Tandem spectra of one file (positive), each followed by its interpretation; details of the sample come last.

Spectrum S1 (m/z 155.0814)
above 30% of base peak | 155.081 [C7H11N2O2+ (precursor)]
10-30% | 70.066 [C4H8N+] / 127.087 [C6H11N2O+]
below 10% | 82.066 [C5H8N+] / 99.092 [C5H11N2+] / 98.060 [C5H8NO+] / 85.040 / 81.070 / 109.102 / 116.966 / 110.060 / 58.029 / 130.981 / 72.938 / 131.974
Interpretation: The ion is C7H11N2O2+. Class: Carboxylic acids and derivatives. tR 0.3 min.

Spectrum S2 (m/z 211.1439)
above 30% of base peak | 211.145 [C11H19N2O2+ (precursor)] / 86.097 [C5H12N+] / 57.071 [C4H9+] / 155.107 [C9H15O2+] / 70.066 [C4H8N+]
10-30% | 183.149 [C10H19N2O+] / 98.060 [C5H8NO+]
below 10% | 138.128 [C9H16N+] / 99.044 [C5H7O2+] / 153.091 [C9H13O2+] / 109.101 [C8H13+] / 155.154 [C9H19N2+] / 69.070 [C5H9+] / 114.091 [C6H12NO+] / 154.074 / 123.080 [C8H11O+] / 95.086 [C7H11+] / 59.050 [C3H7O+]
Interpretation: Ion C11H19N2O2+, likely [M+H]+ of C11H18N2O2; structure open. tR 4.4 min.
Chance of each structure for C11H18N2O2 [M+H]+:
- Cyclo(proline-leucine), CC(C)CC1NC(=O)C2CCCN2C1=O, p=0.44
- CC(C)(C)C1C(=O)NC2CCCN2C1=O, p=0.07
- CC(C)(C)C1NC(=O)C2CCCN2C1=O, p=0.06
- something else, p=0.43

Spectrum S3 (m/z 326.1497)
above 30% of base peak | 280.144 [C17H18N3O+] / 185.071 [C11H9N2O+] / 213.066 [C12H9N2O2+]
10-30% | 326.148 [C18H20N3O3+ (precursor)]
below 10% | 220.019 / 303.326 / 262.134 [C17H16N3+] / 212.082 [C12H10N3O+] / 103.869 / 205.248 / 148.123 / 243.008 / 252.748
Interpretation: Ion C18H20N3O3+, likely [M+H]+ of C18H19N3O3; structure open. tR 5.0 min.
Chance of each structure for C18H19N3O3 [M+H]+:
- CCC(C)C(NC(=O)c1cc2c(cn1)[nH]c1ccccc12)C(=O)O, p=0.05
- CC(C)CC(NC(=O)c1nccc2c1[nH]c1ccccc12)C(=O)O (in silico), p=0.04
- CC(C)CC(NC(=O)c1cc2c(cn1)[nH]c1ccccc12)C(=O)O, p=0.03
- something else, p=0.88

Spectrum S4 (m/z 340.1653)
above 30% of base peak | 340.165 [C19H22N3O3+ (precursor)] / 177.102 [C10H13N2O+]
10-30% | 149.108 [C9H13N2+] / 70.066 [C4H8N+] / 233.115
below 10% | 243.113 [C14H15N2O2+] / 225.013 / 138.078
Interpretation: The ion is C19H22N3O3+. Class: Carboxylic acids and derivatives. tR 2.7 min.

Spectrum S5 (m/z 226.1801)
above 30% of base peak | 180.175 [C12H22N+] / 226.180 [C13H24NO2+ (precursor)] / 83.086 [C6H11+] / 208.059 / 81.070 [C6H9+] / 163.148 [C12H19+] / 95.086 [C7H11+] / 97.102 [C7H13+] / 107.086 [C8H11+]
10-30% | 69.070 [C5H9+] / 55.055 [C4H7+] / 121.101 [C9H13+] / 93.070 [C7H9+] / 180.064 / 173.133 [C13H17+] / 67.055 [C5H7+] / 111.081 [C7H11O+] / 181.159 [C12H21O+]
Interpretation: The ion is C13H24NO2+. tR 3.7 min.
Chance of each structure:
- 13-amino-13-oxotridecanoic acid, NC(=O)CCCCCCCCCCCC(=O)O as [M+H-H2O]+ (in silico), p=0.09
- azacyclotetradecane-2,14-dione, O=C1CCCCCCCCCCCC(=O)N1 as [M+H]+, p=0.03
- 12-(methylamino)-12-oxododecanoic acid, CNC(=O)CCCCCCCCCCC(=O)O as [M+H-H2O]+, p=0.03
- something else, p=0.85

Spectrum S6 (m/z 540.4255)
above 30% of base peak | 340.320 [C21H42NO2+] / 283.263 [C18H35O2+] / 123.117 [C9H15+] / 102.092 [C5H12NO+]
10-30% | 81.070 [C6H9+] / 540.425 [C31H58NO6+ (precursor)]
below 10% | 84.081 [C5H10N+] / 62.061 [C2H8NO+] / 366.336 [C23H44NO2+] / 57.071 [C4H9+] / 95.086 [C7H11+] / 67.055 / 300.289 / 128.107
Interpretation: The ion is C31H58NO6+. tR 5.3 min.

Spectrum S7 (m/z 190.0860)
above 30% of base peak | 130.065 [C9H8N+] / 158.060 [C10H8NO+] / 190.086 [C11H12NO2+ (precursor)]
below 10% | 149.945 / 169.052 / 116.972 / 166.984 / 158.982 / 90.948 / 151.976 / 131.995 / 118.965
Interpretation: Ion C11H12NO2+, likely [M+H]+ of C11H11NO2; structure open. tR 0.3 min.

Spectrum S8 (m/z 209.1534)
above 30% of base peak | 209.153 [C13H21O2+ (precursor)]
below 10% | 57.070 [C4H9+] / 194.129 [C12H18O2+•] / 203.938 / 121.102 [C9H13+] / 107.086 [C8H11+] / 123.117 [C9H15+] / 149.095 / 117.959 / 153.092 [C9H13O2+] / 109.101 [C8H13+] / 135.926 / 156.932 / 61.977
Interpretation: The ion is C13H21O2+. tR 4.9 min.

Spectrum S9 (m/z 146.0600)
above 30% of base peak | 146.060 [C9H8NO+ (precursor)]
10-30% | 128.050 [C9H6N+] / 118.065 [C8H8N+]
below 10% | 55.935 / 90.948 / 72.938 / 91.055 [C7H7+] / 57.034 [C3H5O+] / 55.890 / 91.879
Interpretation: The ion is C9H8NO+. May be an in-source fragment. tR 1.1 min.

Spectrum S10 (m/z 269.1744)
above 30% of base peak | 195.138 [C12H19O2+]
10-30% | 109.101 [C8H13+] / 139.075 [C8H11O2+] / 151.148 [C11H19+] / 57.071 [C4H9+] / 149.132 [C11H17+] / 137.096 [C9H13O+] / 167.143 [C11H19O+] / 135.080 [C9H11O+] / 193.159 [C13H21O+]
below 10% | 95.086 [C7H11+] / 191.144 [C13H19O+] / 73.065 [C4H9O+] / 125.096 [C8H13O+] / 107.086 [C8H11+] / 175.148 [C13H19+] / 111.081 [C7H11O+] / 269.174 [C15H25O4+ (precursor)]
Interpretation: Ion C15H25O4+, likely [M+H]+ of C15H24O4; structure open. tR 4.9 min.

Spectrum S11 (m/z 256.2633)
above 30% of base peak | 256.263 [C16H34NO+ (precursor)]
10-30% | 57.070 [C4H9+] / 88.076 [C4H10NO+]
below 10% | 86.082 / 226.827 / 53.022 / 149.946
Interpretation: Ion C16H34NO+, likely [M+H]+ of C16H33NO; structure open. tR 4.3 min.
Chance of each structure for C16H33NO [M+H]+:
- 4-Dodecylmorpholine, CCCCCCCCCCCCN1CCOCC1, p=0.32
- Palmitamide, CCCCCCCCCCCCCCCC(N)=O, p=0.04
- something else, p=0.64

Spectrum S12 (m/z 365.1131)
above 30% of base peak | 273.102 [C18H13N2O+] / 319.107 [C19H15N2O3+]
10-30% | 245.106 / 231.092 [C16H11N2+] / 219.091 [C15H11N2+] / 247.123 [C17H15N2+] / 291.112
below 10% | 232.100 / 259.087 [C17H11N2O+] / 301.096 / 225.006 / 347.065 / 201.209 / 130.065
Interpretation: Ion C20H17N2O5+, likely [M+H]+ of C20H16N2O5; structure open. tR 3.6 min.

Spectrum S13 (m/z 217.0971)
above 30% of base peak | 100.040 [C4H6NO2+] / 172.112 / 175.087 [C10H11N2O+] / 70.066 [C4H8N+] / 72.045 [C3H6NO+] / 118.065 [C8H8N+] / 157.076 [C10H9N2+] / 120.081 [C8H10N+] / 130.065 [C9H8N+] / 158.060 [C10H8NO+]
10-30% | 155.070
below 10% | 105.070 [C8H9+] / 111.044 [C6H7O2+] / 171.093 [C11H11N2+] / 148.076 [C9H10NO+] / 173.080 / 106.066 [C7H8N+] / 173.014
Interpretation: Ion C12H13N2O2+, likely [M+H]+ of C12H12N2O2; structure open. tR 2.1 min.
Chance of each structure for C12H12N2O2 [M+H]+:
- N-Acetyl-beta-oxotryptamine, CC(=O)NCC(=O)c1c[nH]c2ccccc12, p=0.41
- something else, p=0.59

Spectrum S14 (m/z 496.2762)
above 30% of base peak | 70.066 [C4H8N+]
10-30% | 183.149 [C10H19N2O+] / 351.201 / 266.113 [C12H16N3O4+]
below 10% | 339.688 / 493.102 / 55.042
Interpretation: Ion C23H38N5O7+, likely [M+H]+ of C23H37N5O7; structure open. tR 2.2 min.
Chance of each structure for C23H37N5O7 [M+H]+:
- CCC(C)C(NC(=O)C1CCCN1C(=O)CNC(=O)C1CCC(=O)N1)C(=O)NC(C(=O)O)C(C)C (in silico), p=0.08
- CC(C)CC(NC(=O)C1CCCN1C(=O)CNC(=O)C1CCC(=O)N1)C(=O)NC(C(=O)O)C(C)C (in silico), p=0.06
- something else, p=0.86

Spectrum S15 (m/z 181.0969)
above 30% of base peak | 181.097 [C9H13N2O2+ (precursor)] / 125.071 [C6H9N2O+]
10-30% | 153.102 [C8H13N2O+]
below 10% | 70.066 [C4H8N+] / 153.139 / 84.045 [C4H6NO+] / 153.064 / 83.113
Interpretation: The ion is C9H13N2O2+. tR 0.8 min.
Chance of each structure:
- O=C1NC(CCO)C(=O)N2CCCC12 as [M+H-H2O]+, p=0.13
- CC=C1NC(=O)C2CCCN2C1=O as [M+H]+, p=0.10
- something else, p=0.77

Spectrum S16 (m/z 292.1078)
above 30% of base peak | 292.108 [C17H14N3O2+ (precursor)] / 274.097 [C17H12N3O+] / 160.063 [C9H8N2O+•] / 161.071 [C9H9N2O+]
10-30% | 264.113 [C16H14N3O+] / 132.044 [C8H6NO+] / 146.060 [C9H8NO+] / 247.086 [C16H11N2O+]
below 10% | 199.050 [C11H7N2O2+] / 147.055 [C8H7N2O+] / 120.044 [C7H6NO+] / 274.063 / 225.002 / 65.998
Interpretation: Ion C17H14N3O2+, likely [M+H]+ of C17H13N3O2; structure open. tR 3.0 min.
Chance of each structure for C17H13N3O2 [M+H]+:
- O=C1Nc2ccccc2C1Cc1nc2ccccc2c(=O)[nH]1 (in silico), p=0.16
- O=c1c2ccccc2nc2n1C1Nc3ccccc3C1(O)C2, p=0.05
- something else, p=0.79

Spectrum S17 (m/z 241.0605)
above 30% of base peak | 241.060 [C13H9N2O3+ (precursor)] / 223.050 [C13H7N2O2+]
below 10% | 179.060 [C12H7N2+] / 137.854 / 58.901
Interpretation: Ion C13H9N2O3+, likely [M+H]+ of C13H8N2O3; structure open. tR 2.7 min.
Chance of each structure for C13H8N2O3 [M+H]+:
- 2-Hydroxyphenanzine-1-Carboxylic acid, O=C(O)c1c(O)ccc2nc3ccccc3nc12, p=0.28
- 6-hydroxyphenazine-1-carboxylic acid, O=C(O)c1cccc2nc3c(O)cccc3nc12, p=0.09
- 11-oxopyrrolo[2,1-c][1,4]benzodiazepine-7-carboxylic acid, O=C(O)c1ccn2c(=O)c3ccccc3ncc12, p=0.07
- something else, p=0.56

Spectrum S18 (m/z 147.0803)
above 30% of base peak | 119.086 [C9H11+] / 147.080 [C10H11O+ (precursor)] / 123.964
10-30% | 91.059 / 73.047
below 10% | 64.928 / 137.096 / 117.070 [C9H9+] / 104.062 / 59.051
Interpretation: The ion is C10H11O+. tR 5.4 min.

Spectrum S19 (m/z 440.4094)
above 30% of base peak | 340.321 [C21H42NO2+] / 283.263 [C18H35O2+] / 440.409 [C27H54NO3+ (precursor)] / 102.092 [C5H12NO+] / 62.061 [C2H8NO+]
10-30% | 300.289 [C18H38NO2+] / 85.065 [C5H9O+] / 57.071 [C4H9+]
below 10% | 84.081 [C5H10N+] / 81.070 [C6H9+] / 123.117 [C9H15+] / 83.086 [C6H11+] / 67.055 / 71.086 / 184.170 / 95.086 / 384.347 / 128.107
Interpretation: Ion C27H54NO3+, likely [M+H]+ of C27H53NO3; structure open. tR 5.2 min.
Chance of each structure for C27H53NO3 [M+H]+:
- CCCCCCCCCCCCCCCC(=O)OCCN1C(C)(C)CC(O)CC1(C)C (in silico), p=0.20
- something else, p=0.80

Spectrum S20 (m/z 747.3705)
above 30% of base peak | 70.066 [C4H8N+] / 233.128 [C13H17N2O2+]
10-30% | 86.097 [C5H12N+] / 261.123 [C14H17N2O3+] / 116.071 [C5H10NO2+]
below 10% | 136.076 [C8H10NO+] / 376.188 / 223.843 / 469.244 / 279.134 / 372.192 / 231.113
Interpretation: Ion C39H51N6O9+, likely [M+H]+ of C39H50N6O9; structure open. tR 3.3 min.
Chance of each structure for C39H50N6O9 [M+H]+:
- CC(C)CC(NC(=O)C(Cc1ccccc1)NC(=O)C1CCC(=O)N1)C(=O)N1CCCC1C(=O)NC(Cc1ccc(O)cc1)C(=O)N1CCCC1C(=O)O (in silico), p=0.10
- something else, p=0.90

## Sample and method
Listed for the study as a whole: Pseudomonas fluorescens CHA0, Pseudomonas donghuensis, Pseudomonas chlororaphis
Instrument: Q Exactive HF
Preparation in this study: Dichloromethane extraction of bacterial cultures; Q Exactive HF LC-MS/MS.
Extract: dichloromethane
Dataset: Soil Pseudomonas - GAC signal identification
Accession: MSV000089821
